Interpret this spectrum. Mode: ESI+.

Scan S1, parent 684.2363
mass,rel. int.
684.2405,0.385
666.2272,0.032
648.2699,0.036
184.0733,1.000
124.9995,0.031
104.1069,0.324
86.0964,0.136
Ion C35H32F2N7O6+; neutral C35H31F2N7O6, RDBE 23; structure open. Elutes at 13.2 min.
Peak assignments: 684.2405 = C35H32F2N7O6+ (precursor) | 104.1069 = C5H14NO+ | 86.0964 = C5H12N+

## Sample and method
Organism or sample type: Homo sapiens
Run details: method: LC-MS/MS positive, data-dependent MS2 setting IE1; material: serum (reference material SRM 971)
Project: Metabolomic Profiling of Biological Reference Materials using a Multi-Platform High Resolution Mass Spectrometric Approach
Tags: Metabolomics, Biofluid
Repository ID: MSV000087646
